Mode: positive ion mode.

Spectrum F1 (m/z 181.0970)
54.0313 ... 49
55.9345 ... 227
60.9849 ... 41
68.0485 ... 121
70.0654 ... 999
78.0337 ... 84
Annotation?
Composition C9H13N2O2+; not identified further. Confidence 0.99. RT = 34 s

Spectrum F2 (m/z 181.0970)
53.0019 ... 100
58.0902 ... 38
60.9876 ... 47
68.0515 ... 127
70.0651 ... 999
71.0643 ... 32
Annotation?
Composition C9H13N2O2+; not identified further. Confidence 0.99. RT = 35 s

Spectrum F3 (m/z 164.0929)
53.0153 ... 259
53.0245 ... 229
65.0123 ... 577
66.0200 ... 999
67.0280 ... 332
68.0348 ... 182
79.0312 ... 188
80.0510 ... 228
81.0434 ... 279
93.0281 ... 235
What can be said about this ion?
C7H10N5+; most likely C7H9N5 as [M+H]+. No structure assigned. Confidence 0.94. RT = 35 s.
Candidates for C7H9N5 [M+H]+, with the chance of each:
43% 6-dimethylaminopurine, CN(C)c1ncnc2nc[nH]c12
5% N,N-dimethylpurin-4-amine, CN(C)C12N=CN=CC1=NC=N2
52% not listed

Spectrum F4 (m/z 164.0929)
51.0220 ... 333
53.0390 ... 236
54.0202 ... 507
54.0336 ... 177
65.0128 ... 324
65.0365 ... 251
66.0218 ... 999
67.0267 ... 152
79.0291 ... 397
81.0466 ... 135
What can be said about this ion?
C7H10N5+; most likely C7H9N5 as [M+H]+. No structure assigned. Confidence 0.90. RT = 36 s.
Candidates, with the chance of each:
22% 6-dimethylaminopurine, CN(C)c1ncnc2nc[nH]c12 as [M+H]+
6% 3,9-dimethyladenine, Cn1cnc2c(N)nc[n+](C)c21 as [M]+
3% 5,7-dimethyl-[1,2,4]triazolo[1,5-a]pyrimidin-2-amine, Cc1cc(C)n2nc(N)nc2n1 as [M+H]+
69% not listed

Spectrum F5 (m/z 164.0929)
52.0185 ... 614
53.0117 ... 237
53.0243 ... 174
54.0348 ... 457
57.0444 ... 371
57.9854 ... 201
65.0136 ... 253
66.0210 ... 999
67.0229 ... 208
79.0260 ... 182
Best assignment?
C7H10N5+; most likely C7H9N5 as [M+H]+. No structure assigned. Confidence 0.79. RT = 37 s.
Candidates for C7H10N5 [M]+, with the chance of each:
11% 3,9-dimethyladenine, Cn1cnc2c(N)nc[n+](C)c21
89% not listed

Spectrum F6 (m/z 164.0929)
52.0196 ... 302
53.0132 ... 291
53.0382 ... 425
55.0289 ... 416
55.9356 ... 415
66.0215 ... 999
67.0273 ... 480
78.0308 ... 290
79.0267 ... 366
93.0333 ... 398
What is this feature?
C7H10N5+; most likely C7H9N5 as [M+H]+. No structure assigned. Confidence 0.94. RT = 40 s.
Candidates, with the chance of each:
39% 6-dimethylaminopurine, CN(C)c1ncnc2nc[nH]c12 as [M+H]+
13% 3,9-dimethyladenine, Cn1cnc2c(N)nc[n+](C)c21 as [M]+
6% 1-cyclobutyl-1,2-diisocyanoguanidine, [C-]#[N+]N=C(N)N([N+]#[C-])C1CCC1 as [M+H]+
42% not listed

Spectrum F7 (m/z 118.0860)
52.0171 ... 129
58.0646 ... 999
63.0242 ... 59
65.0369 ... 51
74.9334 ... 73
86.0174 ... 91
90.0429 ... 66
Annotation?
Composition C5H12NO2+; not identified further. Confidence 0.97. RT = 46 s

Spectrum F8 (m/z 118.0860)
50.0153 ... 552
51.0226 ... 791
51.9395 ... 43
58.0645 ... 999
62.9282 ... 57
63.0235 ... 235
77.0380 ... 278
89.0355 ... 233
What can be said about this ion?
Composition C5H12NO2+; not identified further. Confidence 0.96. RT = 52 s

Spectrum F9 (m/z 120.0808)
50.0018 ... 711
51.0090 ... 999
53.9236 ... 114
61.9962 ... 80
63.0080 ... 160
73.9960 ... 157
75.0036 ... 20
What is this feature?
Composition C8H10N+; not identified further. Confidence 0.99. RT = 76 s

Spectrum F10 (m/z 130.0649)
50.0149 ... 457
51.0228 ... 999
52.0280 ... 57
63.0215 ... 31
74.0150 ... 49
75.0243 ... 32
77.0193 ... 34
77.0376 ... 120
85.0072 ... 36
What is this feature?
Putatively Quinoline (C9H7N, [M+H]+): c1ccc2ncccc2c1. Belongs to Organoheterocyclic compounds / Quinolines and derivatives. RT = 77 s

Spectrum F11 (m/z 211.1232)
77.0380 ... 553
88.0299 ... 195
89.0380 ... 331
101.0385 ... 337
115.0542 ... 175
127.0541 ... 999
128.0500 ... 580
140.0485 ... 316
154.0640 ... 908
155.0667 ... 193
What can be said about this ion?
C14H15N2+; most likely C14H14N2 as [M+H]+. No structure assigned. Confidence 0.95. RT = 79 s.
Candidates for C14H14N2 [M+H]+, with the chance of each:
41% 1-propyl-9H-pyrido[3,4-b]indole, CCCc1nccc2c1[nH]c1ccccc12
59% not listed

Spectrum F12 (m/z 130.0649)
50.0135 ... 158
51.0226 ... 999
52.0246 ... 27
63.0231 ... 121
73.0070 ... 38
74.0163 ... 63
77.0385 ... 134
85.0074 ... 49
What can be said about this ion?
[M+H]+ of C9H7N. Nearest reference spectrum Quinoline, c1cccc2ncccc12; the fit is partial, so an isomer is as likely. (Organoheterocyclic compounds / Quinolines and derivatives). RT = 79 s

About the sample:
Species: Antarctic bacteria
MS platform: Agilent QTOF
Treatment: lipopolysaccharide (LPS)
Medium: IMA
Title: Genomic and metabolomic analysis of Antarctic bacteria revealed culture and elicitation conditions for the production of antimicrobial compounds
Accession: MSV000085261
